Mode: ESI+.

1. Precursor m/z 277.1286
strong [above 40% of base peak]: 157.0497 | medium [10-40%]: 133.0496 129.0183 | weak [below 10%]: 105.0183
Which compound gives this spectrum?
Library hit: Triethyl citrate; C12H20O7; [M+H]+; CCOC(=O)CC(O)(CC(=O)OCC)C(=O)OCC. It comes off at 6.8 min.
Peak formulas, by exact mass: 157.0497 = C7H9O4+ (loss of C5H12O3); 133.0496 = C5H9O4+ (loss of C7H12O3); 129.0183 = C5H5O4+ (loss of C7H16O3); 105.0183 = C3H5O4+ (loss of C9H16O3)

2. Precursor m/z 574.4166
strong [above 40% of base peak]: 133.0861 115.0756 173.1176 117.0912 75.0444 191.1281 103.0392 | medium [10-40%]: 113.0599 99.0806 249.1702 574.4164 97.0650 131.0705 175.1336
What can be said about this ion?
Ion C27H60NO11+, likely [M+NH4]+ of C27H56O11; structure open. Estimated probability 0.96. It comes off at 6.9 min.
Peak formulas, by exact mass: 574.4164 = precursor; 249.1702 = C12H25O5+; 191.1281 = C9H19O4+; 175.1336 = C9H19O3+; 173.1176 = C9H17O3+; 133.0861 = C6H13O3+; 131.0705 = C6H11O3+; 117.0912 = C6H13O2+; 115.0756 = C6H11O2+; 113.0599 = C6H9O2+; 103.0392 = C4H7O3+; 99.0806 = C6H11O+; 97.0650 = C6H9O+; 75.0444 = C3H7O2+

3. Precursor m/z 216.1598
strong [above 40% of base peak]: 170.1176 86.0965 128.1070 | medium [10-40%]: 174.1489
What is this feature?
Ethyl 3-(N-butylacetamido)propionate, CCCCN(CCC(=O)OCC)C(C)=O; C11H21NO3, [M+H]+. No standard was run. Estimated probability 0.96. It comes off at 6.9 min.
Peak formulas, by exact mass: 174.1489 = C9H20NO2+ (loss of C2H2O); 170.1176 = C9H16NO2+ (loss of C2H6O); 128.1070 = C7H14NO+ (loss of C4H8O2); 86.0965 = C5H12N+ (loss of C6H10O3)
Ranked candidates for C11H21NO3 [M+H]+: 0.96 Ethyl 3-(N-butylacetamido)propionate, CCCCN(CCC(=O)OCC)C(C)=O; 0.04 other

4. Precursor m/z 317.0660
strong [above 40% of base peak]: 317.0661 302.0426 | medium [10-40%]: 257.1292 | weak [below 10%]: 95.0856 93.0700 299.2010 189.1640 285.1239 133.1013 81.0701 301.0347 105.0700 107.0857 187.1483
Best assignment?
Ion formula C16H13O7+; adduct and structure open. Estimated probability 0.99. It comes off at 6.9 min.
Peak formulas, by exact mass: 317.0661 = precursor; 302.0426 = C15H10O7+•; 301.0347 = C15H9O7+ (loss of CH4); 105.0700 = C8H9+

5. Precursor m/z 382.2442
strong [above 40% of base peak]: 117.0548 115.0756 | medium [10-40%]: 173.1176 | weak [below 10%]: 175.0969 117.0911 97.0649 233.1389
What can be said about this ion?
Ion C17H36NO8+, likely [M+NH4]+ of C17H32O8; structure open. Estimated probability 0.95. It comes off at 6.9 min.
Peak formulas, by exact mass: 233.1389 = C11H21O5+ (loss of C6H15NO3); 175.0969 = C8H15O4+; 173.1176 = C9H17O3+; 117.0911 = C6H13O2+; 117.0548 = C5H9O3+; 115.0756 = C6H11O2+; 97.0649 = C6H9O+

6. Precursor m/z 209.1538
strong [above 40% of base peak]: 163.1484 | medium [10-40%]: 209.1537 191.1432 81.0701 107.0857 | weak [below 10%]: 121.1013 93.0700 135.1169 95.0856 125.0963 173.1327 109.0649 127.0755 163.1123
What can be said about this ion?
Ion formula C13H21O2+; adduct and structure open. Estimated probability 1.00. It comes off at 7.0 min.
Peak formulas, by exact mass: 209.1537 = precursor; 191.1432 = C13H19O+ (loss of H2O); 173.1327 = C13H17+ (loss of 2 H2O); 163.1484 = C12H19+ (loss of CH2O2); 163.1123 = C11H15O+ (loss of C2H6O); 135.1169 = C10H15+ (loss of C3H6O2); 127.0755 = C7H11O2+ (loss of C6H10); 125.0963 = C8H13O+ (loss of C5H8O); 121.1013 = C9H13+ (loss of C4H8O2); 109.0649 = C7H9O+ (loss of C6H12O); 107.0857 = C8H11+ (loss of C5H10O2); 95.0856 = C7H11+ (loss of C6H10O2); 93.0700 = C7H9+ (loss of C6H12O2); 81.0701 = C6H9+ (loss of C7H12O2)

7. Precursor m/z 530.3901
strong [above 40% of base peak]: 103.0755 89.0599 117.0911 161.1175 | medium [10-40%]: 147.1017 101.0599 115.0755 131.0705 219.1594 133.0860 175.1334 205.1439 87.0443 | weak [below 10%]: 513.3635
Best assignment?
Ion C25H56NO10+, likely [M+NH4]+ of C25H52O10; structure open. Estimated probability 0.96. It comes off at 7.0 min.
Peak formulas, by exact mass: 513.3635 = C25H53O10+ (loss of NH3); 219.1594 = C11H23O4+; 205.1439 = C10H21O4+; 175.1334 = C9H19O3+; 161.1175 = C8H17O3+; 147.1017 = C7H15O3+; 133.0860 = C6H13O3+; 131.0705 = C6H11O3+; 117.0911 = C6H13O2+; 115.0755 = C6H11O2+; 103.0755 = C5H11O2+; 101.0599 = C5H9O2+; 89.0599 = C4H9O2+; 87.0443 = C4H7O2+

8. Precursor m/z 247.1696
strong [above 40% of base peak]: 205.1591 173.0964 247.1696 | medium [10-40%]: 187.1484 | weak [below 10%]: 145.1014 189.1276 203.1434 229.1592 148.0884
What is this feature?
Ion formula C16H23O2+; adduct and structure open. Estimated probability 1.00. It comes off at 7.1 min.
Peak formulas, by exact mass: 247.1696 = precursor; 229.1592 = C16H21O+ (loss of H2O); 205.1591 = C14H21O+ (loss of C2H2O); 203.1434 = C14H19O+ (loss of C2H4O); 189.1276 = C13H17O+ (loss of C3H6O); 187.1484 = C14H19+ (loss of C2H4O2); 173.0964 = C12H13O+ (loss of C4H10O); 145.1014 = C11H13+ (loss of C5H10O2)

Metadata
Source given for the study: environmental samples
Mass spectrometer: Q Exactive
Material: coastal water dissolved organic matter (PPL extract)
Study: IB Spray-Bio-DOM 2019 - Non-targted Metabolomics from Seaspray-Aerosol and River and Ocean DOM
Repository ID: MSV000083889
